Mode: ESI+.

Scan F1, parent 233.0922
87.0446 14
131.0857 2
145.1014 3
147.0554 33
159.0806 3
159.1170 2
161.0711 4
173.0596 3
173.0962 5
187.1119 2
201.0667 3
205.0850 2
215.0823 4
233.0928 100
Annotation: Likely formula C12H12N2O3 ([M+H]+, ion C12H13N2O3+). (p = 0.94). Retention 5.4 min.
Annotated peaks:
m/z 87.0446 C4H7O2+
m/z 131.0857 C10H11+
m/z 145.1014 C11H13+ (loss of CN2O3)
m/z 147.0554 C8H7N2O+ (loss of C4H6O2)
m/z 159.0806 C11H11O+ (loss of CH2N2O2)
m/z 161.0711 C9H9N2O+ (loss of C3H4O2)
m/z 173.0596 C11H9O2+ (loss of CH4N2O)
m/z 201.0667 C11H9N2O2+ (loss of CH4O)
m/z 215.0823 C12H11N2O2+ (loss of H2O)
m/z 233.0928 C12H13N2O3+ (precursor)
Possible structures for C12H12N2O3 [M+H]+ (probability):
methyl 3-(4-oxoquinazolin-3-yl)propanoate, COC(=O)CCn1cnc2ccccc2c1=O (23%)
other (77%)

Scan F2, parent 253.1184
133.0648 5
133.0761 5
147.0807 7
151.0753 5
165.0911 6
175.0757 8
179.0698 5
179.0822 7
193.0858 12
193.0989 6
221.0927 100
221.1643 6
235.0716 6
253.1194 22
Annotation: Likely formula C12H16N2O4 ([M+H]+, ion C12H17N2O4+). (p = 0.96). Retention 5.5 min.
Annotated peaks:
m/z 133.0648 C9H9O+
m/z 133.0761 C8H9N2+
m/z 147.0807 C10H11O+
m/z 151.0753 C9H11O2+
m/z 165.0911 C10H13O2+ (loss of C2H4N2O2)
m/z 175.0757 C11H11O2+ (loss of CH6N2O2)
m/z 179.0822 C9H11N2O2+ (loss of C3H6O2)
m/z 193.0858 C11H13O3+ (loss of CH4N2O)
m/z 221.0927 C11H13N2O3+ (loss of CH4O)
m/z 253.1194 C12H17N2O4+ (precursor)

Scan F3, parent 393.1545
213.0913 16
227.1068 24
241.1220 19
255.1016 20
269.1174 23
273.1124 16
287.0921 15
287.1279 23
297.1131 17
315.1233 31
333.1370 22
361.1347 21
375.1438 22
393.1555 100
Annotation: The ion is C20H25O8+. (p = 1.00). Retention 5.5 min.
Annotated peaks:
m/z 213.0913 C14H13O2+
m/z 227.1068 C15H15O2+
m/z 255.1016 C16H15O3+
m/z 269.1174 C17H17O3+
m/z 273.1124 C16H17O4+
m/z 287.0921 C16H15O5+
m/z 287.1279 C17H19O4+
m/z 297.1131 C18H17O4+ (loss of C2H8O4)
m/z 315.1233 C18H19O5+ (loss of C2H6O3)
m/z 375.1438 C20H23O7+ (loss of H2O)
m/z 393.1555 C20H25O8+ (precursor)

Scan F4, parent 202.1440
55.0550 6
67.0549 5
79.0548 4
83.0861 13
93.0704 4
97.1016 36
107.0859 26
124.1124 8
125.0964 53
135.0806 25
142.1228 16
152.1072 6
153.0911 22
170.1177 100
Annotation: Likely formula C10H19NO3 ([M+H]+, ion C10H20NO3+). Class: Fatty Acyls. (p = 0.99). Retention 5.6 min.
Annotated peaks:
m/z 55.0550 C4H7+
m/z 67.0549 C5H7+
m/z 79.0548 C6H7+
m/z 83.0861 C6H11+
m/z 93.0704 C7H9+
m/z 97.1016 C7H13+
m/z 107.0859 C8H11+ (loss of C2H9NO3)
m/z 124.1124 C8H14N+ (loss of C2H6O3)
m/z 125.0964 C8H13O+ (loss of C2H7NO2)
m/z 135.0806 C9H11O+ (loss of CH9NO2)
m/z 142.1228 C8H16NO+ (loss of C2H4O2)
m/z 152.1072 C9H14NO+ (loss of CH6O2)
m/z 153.0911 C9H13O2+ (loss of CH7NO)
m/z 170.1177 C9H16NO2+ (loss of CH4O)
Possible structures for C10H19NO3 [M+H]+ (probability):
methyl 9-amino-9-oxononanoate, COC(=O)CCCCCCCC(N)=O (42%)
10-amino-10-oxodecanoic acid, NC(=O)CCCCCCCCC(=O)O (3%)
8-amino-3,6-dimethyl-8-oxooctanoic acid, CC(CCC(C)CC(=O)O)CC(N)=O (3%)
other (52%)

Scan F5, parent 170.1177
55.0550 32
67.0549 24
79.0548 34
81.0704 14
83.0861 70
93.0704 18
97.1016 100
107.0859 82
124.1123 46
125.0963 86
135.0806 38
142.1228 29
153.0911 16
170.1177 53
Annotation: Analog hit: Azelaic acid | O=C(O)CCCCCCCC(=O)O | [M+H-H2O]+ | delta -0.9840 | +HN -O. 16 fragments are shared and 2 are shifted. That gives C9H16NO2+. The link is tentative. Co-elutes with F4, which gives this ion as a fragment: possibly formed in the source. Retention 5.6 min.
Annotated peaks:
m/z 55.0550 C4H7+
m/z 67.0549 C5H7+
m/z 79.0548 C6H7+ (loss of C3H9NO2)
m/z 81.0704 C6H9+ (loss of C3H7NO2)
m/z 83.0861 C6H11+ (loss of C3H5NO2)
m/z 93.0704 C7H9+ (loss of C2H7NO2)
m/z 97.1016 C7H13+ (loss of C2H3NO2)
m/z 107.0859 C8H11+ (loss of CH5NO2)
m/z 124.1123 C8H14N+ (loss of CH2O2)
m/z 125.0963 C8H13O+ (loss of CH3NO)
m/z 135.0806 C9H11O+ (loss of H2O + NH3)
m/z 170.1177 C9H16NO2+ (precursor)

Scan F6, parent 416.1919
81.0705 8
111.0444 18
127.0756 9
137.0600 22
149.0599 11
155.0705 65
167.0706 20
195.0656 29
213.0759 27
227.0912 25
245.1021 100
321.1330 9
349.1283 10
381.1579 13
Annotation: Likely formula C19H26O9 ([M+NH4]+, ion C19H30NO9+). (p = 0.98). Retention 5.6 min.
Annotated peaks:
m/z 81.0705 C6H9+
m/z 111.0444 C6H7O2+
m/z 127.0756 C7H11O2+
m/z 137.0600 C8H9O2+
m/z 149.0599 C9H9O2+
m/z 155.0705 C8H11O3+
m/z 167.0706 C9H11O3+
m/z 195.0656 C10H11O4+
m/z 213.0759 C10H13O5+
m/z 227.0912 C11H15O5+
m/z 245.1021 C11H17O6+
m/z 349.1283 C18H21O7+ (loss of CH9NO2)

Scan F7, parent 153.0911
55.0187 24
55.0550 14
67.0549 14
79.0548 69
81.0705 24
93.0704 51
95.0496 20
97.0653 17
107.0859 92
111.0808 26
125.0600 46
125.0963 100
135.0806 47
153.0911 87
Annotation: The ion is C9H13O2+. Possibly formed in the source. (p = 1.00) Possibly an in-source product of F4. Retention 5.6 min.
Annotated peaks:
m/z 55.0187 C3H3O+ (loss of C6H10O)
m/z 55.0550 C4H7+ (loss of C5H6O2)
m/z 67.0549 C5H7+ (loss of C4H6O2)
m/z 79.0548 C6H7+ (loss of C3H6O2)
m/z 81.0705 C6H9+ (loss of C3H4O2)
m/z 93.0704 C7H9+ (loss of C2H4O2)
m/z 95.0496 C6H7O+ (loss of C3H6O)
m/z 97.0653 C6H9O+ (loss of C3H4O)
m/z 107.0859 C8H11+ (loss of CH2O2)
m/z 111.0808 C7H11O+ (loss of C2H2O)
m/z 125.0600 C7H9O2+ (loss of C2H4)
m/z 125.0963 C8H13O+ (loss of CO)
m/z 135.0806 C9H11O+ (loss of H2O)
m/z 153.0911 C9H13O2+ (precursor)

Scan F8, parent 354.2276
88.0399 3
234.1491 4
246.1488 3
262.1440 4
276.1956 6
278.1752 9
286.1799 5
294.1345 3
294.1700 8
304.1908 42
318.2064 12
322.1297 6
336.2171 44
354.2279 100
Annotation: The ion is C19H32NO5+. (p = 0.97). Retention 5.6 min.
Annotated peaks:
m/z 88.0399 C3H6NO2+
m/z 234.1491 C14H20NO2+
m/z 278.1752 C16H24NO3+ (loss of C3H8O2)
m/z 294.1700 C16H24NO4+ (loss of C3H8O)
m/z 304.1908 C18H26NO3+ (loss of CH6O2)
m/z 318.2064 C19H28NO3+ (loss of 2 H2O)
m/z 336.2171 C19H30NO4+ (loss of H2O)
m/z 354.2279 C19H32NO5+ (precursor)

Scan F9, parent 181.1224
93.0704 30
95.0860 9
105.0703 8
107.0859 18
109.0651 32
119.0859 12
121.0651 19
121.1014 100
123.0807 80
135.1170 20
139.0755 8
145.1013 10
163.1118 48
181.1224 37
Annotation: The ion is C11H17O2+. (p = 1.00). Retention 5.7 min.
Annotated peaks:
m/z 93.0704 C7H9+ (loss of C4H8O2)
m/z 95.0860 C7H11+ (loss of C4H6O2)
m/z 105.0703 C8H9+ (loss of C3H8O2)
m/z 107.0859 C8H11+ (loss of C3H6O2)
m/z 109.0651 C7H9O+ (loss of C4H8O)
m/z 119.0859 C9H11+ (loss of C2H6O2)
m/z 121.0651 C8H9O+ (loss of C3H8O)
m/z 121.1014 C9H13+ (loss of C2H4O2)
m/z 123.0807 C8H11O+ (loss of C3H6O)
m/z 135.1170 C10H15+ (loss of CH2O2)
m/z 139.0755 C8H11O2+ (loss of C3H6)
m/z 145.1013 C11H13+ (loss of 2 H2O)
m/z 163.1118 C11H15O+ (loss of H2O)
m/z 181.1224 C11H17O2+ (precursor)

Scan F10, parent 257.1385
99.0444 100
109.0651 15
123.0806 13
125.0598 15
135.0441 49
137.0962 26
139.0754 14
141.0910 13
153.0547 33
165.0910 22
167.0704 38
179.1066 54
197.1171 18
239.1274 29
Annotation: Likely formula C13H20O5 ([M+H]+, ion C13H21O5+). (p = 0.82). Retention 5.7 min.
Annotated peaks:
m/z 99.0444 C5H7O2+
m/z 109.0651 C7H9O+
m/z 123.0806 C8H11O+
m/z 125.0598 C7H9O2+
m/z 135.0441 C8H7O2+
m/z 137.0962 C9H13O+
m/z 139.0754 C8H11O2+
m/z 141.0910 C8H13O2+
m/z 153.0547 C8H9O3+
m/z 165.0910 C10H13O2+ (loss of C3H8O3)
m/z 167.0704 C9H11O3+ (loss of C4H10O2)
m/z 179.1066 C11H15O2+ (loss of C2H6O3)
m/z 197.1171 C11H17O3+ (loss of C2H4O2)

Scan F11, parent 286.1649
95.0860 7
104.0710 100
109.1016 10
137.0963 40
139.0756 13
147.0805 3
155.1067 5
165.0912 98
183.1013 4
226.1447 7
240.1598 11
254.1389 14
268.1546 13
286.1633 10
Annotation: The ion is C14H24NO5+. (p = 0.99). Retention 5.7 min.
Annotated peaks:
m/z 95.0860 C7H11+
m/z 104.0710 C4H10NO2+
m/z 109.1016 C8H13+
m/z 137.0963 C9H13O+
m/z 139.0756 C8H11O2+
m/z 155.1067 C9H15O2+
m/z 165.0912 C10H13O2+
m/z 183.1013 C10H15O3+
m/z 226.1447 C12H20NO3+ (loss of C2H4O2)
m/z 240.1598 C13H22NO3+ (loss of CH2O2)
m/z 254.1389 C13H20NO4+ (loss of CH4O)
m/z 268.1546 C14H22NO4+ (loss of H2O)
m/z 286.1633 C14H24NO5+ (precursor)

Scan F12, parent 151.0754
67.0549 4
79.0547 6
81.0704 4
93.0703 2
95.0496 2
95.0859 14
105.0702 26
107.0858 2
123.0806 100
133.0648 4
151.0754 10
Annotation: The ion is C9H11O2+. (p = 1.00). Retention 5.7 min.
Annotated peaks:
m/z 67.0549 C5H7+ (loss of C4H4O2)
m/z 79.0547 C6H7+ (loss of C3H4O2)
m/z 95.0859 C7H11+ (loss of C2O2)
m/z 105.0702 C8H9+ (loss of CH2O2)
m/z 123.0806 C8H11O+ (loss of CO)
m/z 133.0648 C9H9O+ (loss of H2O)
m/z 151.0754 C9H11O2+ (precursor)

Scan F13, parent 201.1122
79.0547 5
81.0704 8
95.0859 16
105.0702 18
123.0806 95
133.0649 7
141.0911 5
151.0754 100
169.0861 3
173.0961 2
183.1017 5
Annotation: The ion is C10H17O4+. (p = 1.00). Retention 5.7 min.
Annotated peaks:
m/z 79.0547 C6H7+
m/z 81.0704 C6H9+
m/z 95.0859 C7H11+
m/z 105.0702 C8H9+ (loss of C2H8O4)
m/z 123.0806 C8H11O+ (loss of C2H6O3)
m/z 133.0649 C9H9O+ (loss of CH8O3)
m/z 141.0911 C8H13O2+ (loss of C2H4O2)
m/z 151.0754 C9H11O2+ (loss of CH6O2)
m/z 183.1017 C10H15O3+ (loss of H2O)

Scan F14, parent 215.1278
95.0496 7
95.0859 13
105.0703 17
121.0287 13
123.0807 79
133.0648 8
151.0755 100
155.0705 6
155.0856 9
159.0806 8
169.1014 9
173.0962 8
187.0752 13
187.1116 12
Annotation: Likely formula C11H18O4 ([M+H]+, ion C11H19O4+). (p = 0.90). Retention 5.7 min.
Annotated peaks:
m/z 95.0496 C6H7O+
m/z 95.0859 C7H11+
m/z 105.0703 C8H9+
m/z 123.0807 C8H11O+ (loss of C3H8O3)
m/z 133.0648 C9H9O+ (loss of C2H10O3)
m/z 151.0755 C9H11O2+ (loss of C2H8O2)
m/z 155.0705 C8H11O3+ (loss of C3H8O)

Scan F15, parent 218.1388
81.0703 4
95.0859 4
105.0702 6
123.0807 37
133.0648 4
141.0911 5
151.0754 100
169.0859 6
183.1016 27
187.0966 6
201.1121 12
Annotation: The ion is C10H20NO4+. (p = 1.00). Retention 5.7 min.
Annotated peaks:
m/z 105.0702 C8H9+
m/z 123.0807 C8H11O+ (loss of C2H9NO3)
m/z 141.0911 C8H13O2+ (loss of C2H7NO2)
m/z 151.0754 C9H11O2+ (loss of CH9NO2)
m/z 169.0859 C9H13O3+ (loss of CH7NO)
m/z 183.1016 C10H15O3+ (loss of H2O + NH3)
m/z 187.0966 C9H15O4+ (loss of CH5N)
m/z 201.1121 C10H17O4+ (loss of NH3)

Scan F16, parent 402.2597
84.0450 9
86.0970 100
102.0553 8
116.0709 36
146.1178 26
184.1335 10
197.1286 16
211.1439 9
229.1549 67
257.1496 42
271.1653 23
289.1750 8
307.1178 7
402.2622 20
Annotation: Likely formula C19H35N3O6 ([M+H]+, ion C19H36N3O6+). Class: Polypeptides. (p = 0.94). Retention 5.7 min.
Annotated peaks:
m/z 84.0450 C4H6NO+
m/z 86.0970 C5H12N+
m/z 102.0553 C4H8NO2+
m/z 116.0709 C5H10NO2+
m/z 146.1178 C7H16NO2+
m/z 184.1335 C10H18NO2+
m/z 197.1286 C10H17N2O2+
m/z 211.1439 C11H19N2O2+
m/z 229.1549 C11H21N2O3+
m/z 257.1496 C12H21N2O4+
m/z 271.1653 C13H23N2O4+
m/z 402.2622 C19H36N3O6+ (precursor)

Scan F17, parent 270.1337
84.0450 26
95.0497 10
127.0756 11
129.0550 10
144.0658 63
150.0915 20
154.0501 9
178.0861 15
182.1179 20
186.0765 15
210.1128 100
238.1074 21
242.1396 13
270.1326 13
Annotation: The ion is C13H20NO5+. Class: Carboxylic acids and derivatives. (p = 0.99). Retention 5.8 min.
Annotated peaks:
m/z 84.0450 C4H6NO+
m/z 95.0497 C6H7O+
m/z 127.0756 C7H11O2+
m/z 129.0550 C6H9O3+
m/z 144.0658 C6H10NO3+
m/z 150.0915 C9H12NO+
m/z 154.0501 C7H8NO3+
m/z 178.0861 C10H12NO2+ (loss of C3H8O3)
m/z 182.1179 C10H16NO2+ (loss of C3H4O3)
m/z 186.0765 C8H12NO4+ (loss of C5H8O)
m/z 210.1128 C11H16NO3+ (loss of C2H4O2)
m/z 238.1074 C12H16NO4+ (loss of CH4O)
m/z 242.1396 C12H20NO4+ (loss of CO)
m/z 270.1326 C13H20NO5+ (precursor)

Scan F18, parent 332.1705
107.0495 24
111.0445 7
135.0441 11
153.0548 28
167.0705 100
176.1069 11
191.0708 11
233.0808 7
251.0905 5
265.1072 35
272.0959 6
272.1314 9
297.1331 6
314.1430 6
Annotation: Likely formula C15H22O7 ([M+NH4]+, ion C15H26NO7+). (p = 0.97). Retention 5.8 min.
Annotated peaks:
m/z 107.0495 C7H7O+
m/z 111.0445 C6H7O2+
m/z 135.0441 C8H7O2+
m/z 153.0548 C8H9O3+
m/z 167.0705 C9H11O3+
m/z 176.1069 C11H14NO+
m/z 233.0808 C13H13O4+ (loss of C2H13NO3)
m/z 265.1072 C14H17O5+ (loss of CH9NO2)

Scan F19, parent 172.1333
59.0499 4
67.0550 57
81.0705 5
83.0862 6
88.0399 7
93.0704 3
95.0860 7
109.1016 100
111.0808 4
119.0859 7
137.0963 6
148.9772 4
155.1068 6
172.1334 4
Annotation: The ion is C9H18NO2+. (p = 1.00). Retention 5.8 min.
Annotated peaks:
m/z 67.0550 C5H7+
m/z 81.0705 C6H9+ (loss of C3H9NO2)
m/z 83.0862 C6H11+ (loss of C3H7NO2)
m/z 95.0860 C7H11+ (loss of C2H7NO2)
m/z 109.1016 C8H13+ (loss of CH5NO2)
m/z 111.0808 C7H11O+ (loss of C2H7NO)
m/z 119.0859 C9H11+ (loss of 2 H2O + NH3)
m/z 137.0963 C9H13O+ (loss of H2O + NH3)
m/z 155.1068 C9H15O2+ (loss of NH3)
m/z 172.1334 C9H18NO2+ (precursor)

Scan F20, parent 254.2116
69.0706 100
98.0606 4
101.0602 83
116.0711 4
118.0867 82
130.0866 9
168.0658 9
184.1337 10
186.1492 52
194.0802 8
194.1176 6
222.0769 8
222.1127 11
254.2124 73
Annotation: The ion is C15H28NO2+. (p = 1.00). Retention 5.8 min.
Annotated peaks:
m/z 69.0706 C5H9+
m/z 101.0602 C5H9O2+
m/z 118.0867 C5H12NO2+
m/z 130.0866 C6H12NO2+
m/z 184.1337 C10H18NO2+ (loss of C5H10)
m/z 186.1492 C10H20NO2+ (loss of C5H8)
m/z 254.2124 C15H28NO2+ (precursor)

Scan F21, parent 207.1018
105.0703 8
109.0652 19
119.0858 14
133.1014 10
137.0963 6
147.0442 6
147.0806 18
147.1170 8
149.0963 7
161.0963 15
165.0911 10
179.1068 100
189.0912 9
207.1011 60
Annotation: The ion is C12H15O3+. (p = 1.00). Retention 5.9 min.
Annotated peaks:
m/z 105.0703 C8H9+
m/z 109.0652 C7H9O+ (loss of C5H6O2)
m/z 119.0858 C9H11+ (loss of C3H4O3)
m/z 133.1014 C10H13+ (loss of C2H2O3)
m/z 137.0963 C9H13O+ (loss of C3H2O2)
m/z 147.0442 C9H7O2+ (loss of C3H8O)
m/z 147.0806 C10H11O+ (loss of C2H4O2)
m/z 149.0963 C10H13O+ (loss of C2H2O2)
m/z 161.0963 C11H13O+ (loss of CH2O2)
m/z 165.0911 C10H13O2+ (loss of C2H2O)
m/z 179.1068 C11H15O2+ (loss of CO)
m/z 189.0912 C12H13O2+ (loss of H2O)
m/z 207.1011 C12H15O3+ (precursor)

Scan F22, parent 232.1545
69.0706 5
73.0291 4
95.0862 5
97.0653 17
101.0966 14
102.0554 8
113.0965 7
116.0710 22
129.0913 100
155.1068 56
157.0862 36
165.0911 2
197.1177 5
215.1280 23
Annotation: The ion is C11H22NO4+. (p = 1.00). Retention 5.9 min.
Annotated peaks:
m/z 69.0706 C5H9+
m/z 95.0862 C7H11+
m/z 97.0653 C6H9O+
m/z 101.0966 C6H13O+
m/z 113.0965 C7H13O+
m/z 129.0913 C7H13O2+
m/z 155.1068 C9H15O2+ (loss of C2H7NO2)
m/z 157.0862 C8H13O3+ (loss of C3H9NO)
m/z 197.1177 C11H17O3+ (loss of H2O + NH3)
m/z 215.1280 C11H19O4+ (loss of NH3)

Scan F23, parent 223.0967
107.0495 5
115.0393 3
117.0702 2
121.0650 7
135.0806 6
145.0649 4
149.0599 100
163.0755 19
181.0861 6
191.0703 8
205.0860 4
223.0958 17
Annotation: The ion is C12H15O4+. (p = 1.00). Retention 5.9 min.
Annotated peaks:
m/z 107.0495 C7H7O+
m/z 121.0650 C8H9O+
m/z 135.0806 C9H11O+ (loss of C3H4O3)
m/z 149.0599 C9H9O2+ (loss of C3H6O2)
m/z 163.0755 C10H11O2+ (loss of C2H4O2)
m/z 181.0861 C10H13O3+ (loss of C2H2O)
m/z 191.0703 C11H11O3+ (loss of CH4O)
m/z 223.0958 C12H15O4+ (precursor)

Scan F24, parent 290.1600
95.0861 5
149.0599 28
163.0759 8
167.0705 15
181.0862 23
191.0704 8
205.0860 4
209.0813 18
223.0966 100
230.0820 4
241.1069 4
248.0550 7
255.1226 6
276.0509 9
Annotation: Likely formula C13H20O6 ([M+NH4]+, ion C13H24NO6+). (p = 0.97). Retention 5.9 min.
Annotated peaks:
m/z 95.0861 C7H11+
m/z 149.0599 C9H9O2+
m/z 163.0759 C10H11O2+
m/z 181.0862 C10H13O3+
m/z 191.0704 C11H11O3+ (loss of C2H13NO3)
m/z 205.0860 C12H13O3+ (loss of CH11NO3)
m/z 209.0813 C11H13O4+ (loss of C2H11NO2)
m/z 223.0966 C12H15O4+ (loss of CH9NO2)
m/z 241.1069 C12H17O5+ (loss of CH7NO)
m/z 255.1226 C13H19O5+ (loss of H2O + NH3)

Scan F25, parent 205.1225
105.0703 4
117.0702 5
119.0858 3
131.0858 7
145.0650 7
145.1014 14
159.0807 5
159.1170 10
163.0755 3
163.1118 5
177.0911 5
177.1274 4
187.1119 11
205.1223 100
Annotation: The ion is C13H17O2+. (p = 1.00). Retention 6.0 min.
Annotated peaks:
m/z 105.0703 C8H9+
m/z 117.0702 C9H9+ (loss of C4H8O2)
m/z 119.0858 C9H11+ (loss of C4H6O2)
m/z 131.0858 C10H11+ (loss of C3H6O2)
m/z 145.0650 C10H9O+ (loss of C3H8O)
m/z 145.1014 C11H13+ (loss of C2H4O2)
m/z 159.0807 C11H11O+ (loss of C2H6O)
m/z 159.1170 C12H15+ (loss of CH2O2)
m/z 163.0755 C10H11O2+ (loss of C3H6)
m/z 163.1118 C11H15O+ (loss of C2H2O)
m/z 177.0911 C11H13O2+ (loss of C2H4)
m/z 177.1274 C12H17O+ (loss of CO)
m/z 187.1119 C13H15O+ (loss of H2O)
m/z 205.1223 C13H17O2+ (precursor)

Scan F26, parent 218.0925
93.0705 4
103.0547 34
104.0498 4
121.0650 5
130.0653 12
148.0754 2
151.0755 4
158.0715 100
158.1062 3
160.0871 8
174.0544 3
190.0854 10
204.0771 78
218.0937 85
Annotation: Likely formula C11H11N3O2 ([M+H]+, ion C11H12N3O2+). Class: Diazanaphthalenes. (p = 0.95). Retention 6.0 min.
Annotated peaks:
m/z 93.0705 C7H9+
m/z 103.0547 C8H7+
m/z 121.0650 C8H9O+ (loss of C3H3N3O)
m/z 130.0653 C9H8N+ (loss of C2H4N2O2)
m/z 151.0755 C9H11O2+ (loss of C2HN3)
m/z 158.0715 C9H8N3+ (loss of C2H4O2)
m/z 160.0871 C9H10N3+ (loss of C2H2O2)
m/z 204.0771 C10H10N3O2+ (loss of CH2)
m/z 218.0937 C11H12N3O2+ (precursor)
Possible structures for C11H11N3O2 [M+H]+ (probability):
COC(=O)c1nnc2cc(C)c(C)cc2n1 (in silico) (14%)
other (86%)

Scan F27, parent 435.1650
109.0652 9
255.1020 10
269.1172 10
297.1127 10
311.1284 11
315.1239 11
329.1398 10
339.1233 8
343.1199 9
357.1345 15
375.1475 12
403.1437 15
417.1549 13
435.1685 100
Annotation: The ion is C22H27O9+. (p = 0.99). Retention 6.0 min.
Annotated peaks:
m/z 109.0652 C7H9O+
m/z 255.1020 C16H15O3+
m/z 269.1172 C17H17O3+
m/z 297.1127 C18H17O4+
m/z 311.1284 C19H19O4+
m/z 315.1239 C18H19O5+
m/z 329.1398 C19H21O5+
m/z 339.1233 C20H19O5+ (loss of C2H8O4)
m/z 357.1345 C20H21O6+ (loss of C2H6O3)
m/z 417.1549 C22H25O8+ (loss of H2O)
m/z 435.1685 C22H27O9+ (precursor)

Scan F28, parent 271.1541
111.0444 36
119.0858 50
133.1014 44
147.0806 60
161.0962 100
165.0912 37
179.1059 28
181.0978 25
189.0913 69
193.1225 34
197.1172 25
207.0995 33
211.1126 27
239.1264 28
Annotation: Likely formula C14H22O5 ([M+H]+, ion C14H23O5+). (p = 0.91). Retention 6.0 min.
Annotated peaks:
m/z 111.0444 C6H7O2+
m/z 119.0858 C9H11+
m/z 133.1014 C10H13+
m/z 147.0806 C10H11O+
m/z 161.0962 C11H13O+
m/z 165.0912 C10H13O2+
m/z 189.0913 C12H13O2+ (loss of C2H10O3)
m/z 193.1225 C12H17O2+ (loss of C2H6O3)
m/z 197.1172 C11H17O3+ (loss of C3H6O2)

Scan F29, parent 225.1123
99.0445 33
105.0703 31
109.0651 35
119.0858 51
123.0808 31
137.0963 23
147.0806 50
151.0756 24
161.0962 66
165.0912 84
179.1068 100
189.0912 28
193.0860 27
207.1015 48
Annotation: Likely formula C12H16O4 ([M+H]+, ion C12H17O4+). (p = 0.89). Retention 6.0 min.
Annotated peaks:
m/z 99.0445 C5H7O2+
m/z 105.0703 C8H9+
m/z 109.0651 C7H9O+
m/z 119.0858 C9H11+
m/z 123.0808 C8H11O+
m/z 137.0963 C9H13O+ (loss of C3H4O3)
m/z 147.0806 C10H11O+ (loss of C2H6O3)
m/z 151.0756 C9H11O2+ (loss of C3H6O2)
m/z 161.0962 C11H13O+ (loss of CH2O2 + H2O)
m/z 165.0912 C10H13O2+ (loss of C2H4O2)
m/z 179.1068 C11H15O2+ (loss of CH2O2)
m/z 189.0912 C12H13O2+ (loss of 2 H2O)
m/z 193.0860 C11H13O3+ (loss of CH4O)
m/z 207.1015 C12H15O3+ (loss of H2O)

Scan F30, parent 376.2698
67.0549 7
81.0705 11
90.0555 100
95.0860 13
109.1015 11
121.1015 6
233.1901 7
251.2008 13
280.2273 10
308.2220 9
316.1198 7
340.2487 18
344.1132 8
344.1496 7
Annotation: Likely formula C19H37NO6 ([M+H]+, ion C19H38NO6+). (p = 0.96). Retention 6.0 min.
Annotated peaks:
m/z 67.0549 C5H7+
m/z 81.0705 C6H9+
m/z 90.0555 C3H8NO2+
m/z 95.0860 C7H11+
m/z 109.1015 C8H13+
m/z 121.1015 C9H13+
m/z 233.1901 C16H25O+
m/z 251.2008 C16H27O2+
m/z 280.2273 C17H30NO2+ (loss of C2H8O4)
m/z 308.2220 C18H30NO3+ (loss of CH8O3)
m/z 340.2487 C19H34NO4+ (loss of 2 H2O)

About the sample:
Source given for the study: dissolved organic matter
Mass spectrometer: Q Exactive Plus
Preparation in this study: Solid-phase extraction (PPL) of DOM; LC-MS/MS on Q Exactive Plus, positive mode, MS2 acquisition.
Material: dissolved organic matter, PPL extract
Dataset: NIOZ data for DOM interlaboratory study
Accession: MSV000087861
